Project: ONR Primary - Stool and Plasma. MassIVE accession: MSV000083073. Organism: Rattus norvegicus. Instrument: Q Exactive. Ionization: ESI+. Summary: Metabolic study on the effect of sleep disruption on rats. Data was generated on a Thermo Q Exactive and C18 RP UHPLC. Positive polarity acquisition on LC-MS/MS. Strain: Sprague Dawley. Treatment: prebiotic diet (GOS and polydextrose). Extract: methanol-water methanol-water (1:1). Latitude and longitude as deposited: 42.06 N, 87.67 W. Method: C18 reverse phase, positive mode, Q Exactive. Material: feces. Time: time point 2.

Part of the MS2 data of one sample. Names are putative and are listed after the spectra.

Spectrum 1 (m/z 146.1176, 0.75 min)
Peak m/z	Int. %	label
142.0255	4.8
129.1388	9.8
124.0152	32.1
123.0232	4.5
122.0193	22.5
112.1124	16.7
100.1125	6.9	C6H14N+ loss of CH2O2
86.0970	100.0	C5H12N+ loss of C2H4O2
84.0815	10.6	C5H10N+ loss of C2H6O2
72.0815	69.6	C4H10N+ loss of C3H6O2
Spectrum 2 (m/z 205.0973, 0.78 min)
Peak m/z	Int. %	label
205.0986	9.2	precursor
188.0707	100.0	C11H10NO2+ loss of NH3
173.0841	6.8
170.0595	9.9	C11H8NO+ loss of H2O + NH3
161.0716	7.5
159.0925	7.1	C10H11N2+ loss of CH2O2
149.0599	7.7
146.0601	83.2	C9H8NO+ loss of C2H5NO
144.0811	18.7	C10H10N+ loss of CH3NO2
118.0657	16.2	C8H8N+ loss of C3H5NO2
Spectrum 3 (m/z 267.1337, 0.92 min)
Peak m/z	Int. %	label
267.1329	16.3	precursor
250.1435	12.3
249.1228	7.5
221.1285	7.3	C12H17N2O2+ loss of CH2O2
167.0815	7.2
166.0866	53.6	C9H12NO2+
137.0596	7.4	C8H9O2+
120.0813	36.0	C8H10N+
74.0608	100.0	C3H8NO+
56.0504	7.7	C3H6N+
Spectrum 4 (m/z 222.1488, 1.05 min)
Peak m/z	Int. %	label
222.1489	100.0	precursor
178.1231	6.9	C11H16NO+ loss of C2H4O
122.0968	44.0	C8H12N+
67.0596	4.7
Spectrum 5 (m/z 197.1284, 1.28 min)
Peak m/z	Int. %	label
197.1282	42.5	precursor
189.0429	6.4
174.9847	9.9
151.1229	5.9	C9H15N2+ loss of CH2O2
151.0751	8.8	C9H11O2+ loss of CH6N2
134.0965	100.0	C9H12N+ loss of CH5NO2
130.0865	12.7	C6H12NO2+ loss of C4H5N
115.0895	6.0
84.0816	36.9	C5H10N+
83.0609	9.4	C4H7N2+
Spectrum 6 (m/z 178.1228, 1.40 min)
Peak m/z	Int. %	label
178.1227	100.0	precursor
172.9530	12.7
160.0761	6.5
150.8846	5.7
119.0494	54.1	C8H7O+ loss of C3H9N
98.9846	7.6
91.0547	12.7	C7H7+ loss of C4H9NO
73.9297	4.6
67.9440	5.0
58.0660	13.0	C3H8N+
Spectrum 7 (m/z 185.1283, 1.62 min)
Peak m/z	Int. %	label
185.1283	31.9	precursor
168.1018	6.2	C9H14NO2+ loss of NH3
140.1068	13.9	C8H14NO+ loss of CH3NO
126.0916	100.0	C7H12NO+ loss of C2H5NO
125.0233	12.4
123.8456	4.9
86.0968	8.6	C5H12N+ loss of C4H5NO2
84.9603	8.9
83.0862	40.7	C6H11+
55.0551	9.0	C4H7+
Spectrum 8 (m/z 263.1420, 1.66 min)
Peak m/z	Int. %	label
263.1410	9.4	precursor
256.0494	13.5
156.8037	7.3
132.1018	7.1	C6H14NO2+
110.1510	5.9
104.0532	100.0	C4H10NS+
61.0116	10.5	C2H5S+
56.0503	31.3	C3H6N+
Spectrum 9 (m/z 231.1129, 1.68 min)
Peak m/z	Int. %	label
231.1131	25.0	precursor
202.0867	8.2	C12H12NO2+ loss of CH3N
187.1232	6.5	C12H15N2+ loss of CO2
185.1077	30.0	C12H13N2+ loss of CH2O2
170.0962	12.0	C12H12N+ loss of CH3NO2
158.0966	10.8	C11H12N+ loss of C2H3NO2
146.0966	40.1	C10H12N+ loss of C3H3NO2
145.0848	4.5
144.0809	100.0	C10H10N+ loss of C3H5NO2
84.9603	5.8
Spectrum 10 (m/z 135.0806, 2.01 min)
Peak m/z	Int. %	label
135.0807	100.0	precursor
117.0702	10.2	C9H9+ loss of H2O
107.0859	17.5	C8H11+ loss of CO
107.0497	13.4	C7H7O+ loss of C2H4
105.0704	10.5	C8H9+ loss of CH2O
93.0707	10.2	C7H9+ loss of C2H2O
91.0549	14.1	C7H7+ loss of C2H4O
79.0549	26.7	C6H7+ loss of C3H4O
55.9353	6.7
55.0187	10.9	C3H3O+ loss of C6H8
Spectrum 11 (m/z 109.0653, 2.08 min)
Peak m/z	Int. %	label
109.0653	100.0	precursor
94.0419	10.5	C6H6O+•
91.0548	8.6	C7H7+ loss of H2O
87.0046	20.4
81.0706	100.0	C6H9+ loss of CO
81.0341	12.3	C5H5O+ loss of C2H4
79.0549	65.6	C6H7+ loss of CH2O
67.9357	14.4
67.0550	20.4	C5H7+ loss of C2H2O
53.0395	11.6	C4H5+ loss of C3H4O
Spectrum 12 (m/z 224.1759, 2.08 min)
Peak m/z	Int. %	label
224.1766	63.1	precursor
206.1660	8.9	C12H20N3+ loss of H2O
180.1023	10.7
178.0505	15.5
126.1029	51.3	C6H12N3+ loss of C6H10O
109.0766	100.0	C6H9N2+
Spectrum 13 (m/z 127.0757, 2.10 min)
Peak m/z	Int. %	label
127.0749	22.8	precursor
109.0653	44.3	C7H9O+ loss of H2O
100.0247	7.4
85.0654	43.6	C5H9O+ loss of C2H2O
84.9603	10.1
81.0706	100.0	C6H9+ loss of CH2O2
81.0342	12.0	C5H5O+ loss of C2H6O
79.0550	17.7	C6H7+ loss of CH4O2
67.9358	12.3
67.0550	7.9	C5H7+ loss of C2H4O2
Spectrum 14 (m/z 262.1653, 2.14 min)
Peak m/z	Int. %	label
262.1651	42.1	precursor
226.1444	20.4	C12H20NO3+ loss of 2 H2O
202.1445	9.2	C10H20NO3+ loss of C2H4O2
184.1335	100.0	C10H18NO2+ loss of C2H6O3
182.1543	12.2	C11H20NO+ loss of CH4O4
166.1228	8.3	C10H16NO+ loss of C2H8O4
120.0811	19.8	C8H10N+
116.0709	21.9	C5H10NO2+
88.0400	13.4	C3H6NO2+
70.0661	8.3	C4H8N+
Spectrum 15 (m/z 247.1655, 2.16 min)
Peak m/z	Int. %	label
247.1667	12.2	precursor
229.1547	4.1	C11H21N2O3+ loss of H2O
187.1438	21.2	C9H19N2O2+ loss of C2H4O2
146.1177	100.0	C7H16NO2+
87.1004	7.1
86.0970	53.3	C5H12N+
84.0451	5.8	C4H6NO+
74.0608	50.2	C3H8NO+
70.0659	4.4	C4H8N+
56.0503	7.4	C3H6N+
Spectrum 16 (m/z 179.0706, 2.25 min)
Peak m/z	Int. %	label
179.0706	33.1	precursor
151.0757	100.0	C9H11O2+ loss of CO
133.1016	15.0
123.0809	9.8	C8H11O+ loss of C2O2
119.0859	13.2
119.0496	33.3	C8H7O+ loss of C2H4O2
105.0704	11.3	C8H9+ loss of C2H2O3
95.0497	7.7	C6H7O+ loss of C4H4O2
91.0548	16.4	C7H7+ loss of C3H4O3
58.0661	9.8
Spectrum 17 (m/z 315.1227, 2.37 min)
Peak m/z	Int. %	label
297.1123	37.9	C18H17O4+ loss of H2O
279.1023	14.1	C18H15O3+ loss of 2 H2O
215.1182	28.1
187.0754	11.8	C12H11O2+
149.0596	10.8	C9H9O2+
137.0601	17.7	C8H9O2+
123.0445	100.0	C7H7O2+
101.0603	21.5	C5H9O2+
86.0970	9.8
55.0552	12.6	C4H7+
Spectrum 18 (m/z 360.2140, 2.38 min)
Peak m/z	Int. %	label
243.1346	21.4	C11H19N2O4+
229.1183	32.8	C10H17N2O4+
201.1231	54.2	C9H17N2O3+
197.1294	14.4	C10H17N2O2+
132.1021	11.3	C6H14NO2+
129.1023	11.1	C6H13N2O+
102.0555	13.9	C4H8NO2+
86.0971	17.4	C5H12N+
72.0815	100.0	C4H10N+
70.0658	13.1	C4H8N+
Spectrum 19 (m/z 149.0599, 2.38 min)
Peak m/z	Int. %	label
149.0600	100.0	precursor
131.0491	28.1	C9H7O+ loss of H2O
130.9667	9.8
125.9614	15.8
122.0195	17.9
121.0651	15.1	C8H9O+ loss of CO
107.9509	11.4
107.0496	40.5	C7H7O+ loss of C2H2O
103.0547	16.7	C8H7+ loss of CH2O2
93.0706	15.3	C7H9+ loss of C2O2
Spectrum 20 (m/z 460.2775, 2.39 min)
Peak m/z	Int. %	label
416.4879	6.6
314.2075	7.8	C15H28N3O4+
260.1604	52.5	C11H22N3O4+
243.1332	7.8
201.1235	38.5	C9H17N2O3+
173.1287	78.8	C8H17N2O2+
147.0765	93.0	C5H11N2O3+
130.0502	46.4	C5H8NO3+
86.0971	100.0	C5H12N+
72.0814	7.3	C4H10N+

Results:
1 (146.1176): Composition C7H16NO2+; not identified further. Class: Carboxylic acids and derivatives.
2 (205.0973): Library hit: Tryptophan; C11H12N2O2; [M+H]+; NC(Cc1c[nH]c2ccccc12)C(=O)O. Could also be O=C(O)CNCc1c[nH]c2ccccc12.
3 (267.1337): C13H18N2O4, [M+H]+: H-Thr-Phe-OH or an isomer (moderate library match). CC(O)C(N)C(=O)NC(Cc1ccccc1)C(=O)O
4 (222.1488): Composition C13H20NO2+; not identified further.
5 (197.1284): Composition C10H17N2O2+; not identified further. Class: Carboxylic acids and derivatives.
6 (178.1228): Composition C11H16NO+; not identified further.
Ranked candidates for C11H16NO [M]+: (2-formylphenyl)methyl-trimethylazanium, C[N+](C)(C)Cc1ccccc1C=O 0.25; [(E)-2-(4-hydroxyphenyl)ethenyl]-trimethylazanium, C[N+](C)(C)C=Cc1ccc(O)cc1 0.06; trimethyl(phenacyl)azanium, C[N+](C)(C)CC(=O)c1ccccc1 0.05; trimethyl-(4-methylbenzoyl)azanium, Cc1ccc(C(=O)[N+](C)(C)C)cc1 0.04; not listed 0.60
7 (185.1283): Composition C9H17N2O2+; not identified further.
8 (263.1420): Ion C11H23N2O3S+, likely [M+H]+ of C11H22N2O3S; structure open. Class: Carboxylic acids and derivatives.
Ranked candidates for C11H22N2O3S [M+H]+: methionylisoleucine, CCC(C)C(NC(=O)C(N)CCSC)C(=O)O 0.30; Met-Leu, CSCCC(N)C(=O)NC(CC(C)C)C(=O)O 0.17; not listed 0.53
9 (231.1129): Ion C13H15N2O2+, likely [M+H]+ of C13H14N2O2; structure open.
10 (135.0806): Composition C9H11O+; not identified further.
Ranked candidates for C9H12O2 [M+H-H2O]+: 3a-hydroxy-5,6,7,7a-tetrahydro-4H-inden-1-one, O=C1C=CC2(O)CCCCC12 0.05; 7-hydroxy-3a,4,5,6,7,7a-hexahydroinden-1-one, O=C1C=CC2CCCC(O)C12 0.03; 3-(cyclohexen-1-yl)prop-2-enoic acid, O=C(O)C=CC1=CCCCC1 0.03; not listed 0.89
11 (109.0653): Composition C7H9O+; not identified further.
Ranked candidates for C7H8O [M+H]+: Benzyl alcohol, OCc1ccccc1 0.07; 2-propenylfuran, CC=Cc1ccco1 0.04; not listed 0.89
12 (224.1759): Ion C12H22N3O+, likely [M+H]+ of C12H21N3O; structure open.
13 (127.0757): Ion C7H11O2+, likely [M+H]+ of C7H10O2; structure open.
14 (262.1653): Ion C12H24NO5+, likely [M+H]+ of C12H23NO5; structure open.
15 (247.1655): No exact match. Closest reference: Thr-Ile, CCC(C)C(NC(=O)C(N)C(C)O)C(=O)O ([M+H]+ 233.1496), shifted by +14.0157 (+CH2). Formula C11H22N2O4, [M+H]+. Probably one more CH2 (methylated form or homolog); the site is not known. The formula is firmer than the structure.
16 (179.0706): Composition C10H11O3+; not identified further.
17 (315.1227): Ion C18H19O5+, likely [M+H]+ of C18H18O5; structure open.
18 (360.2140): Ion C16H30N3O6+, likely [M+H]+ of C16H29N3O6; structure open.
19 (149.0599): Composition C9H9O2+; not identified further.
20 (460.2775): Ion C20H38N5O7+, likely [M+H]+ of C20H37N5O7; structure open.
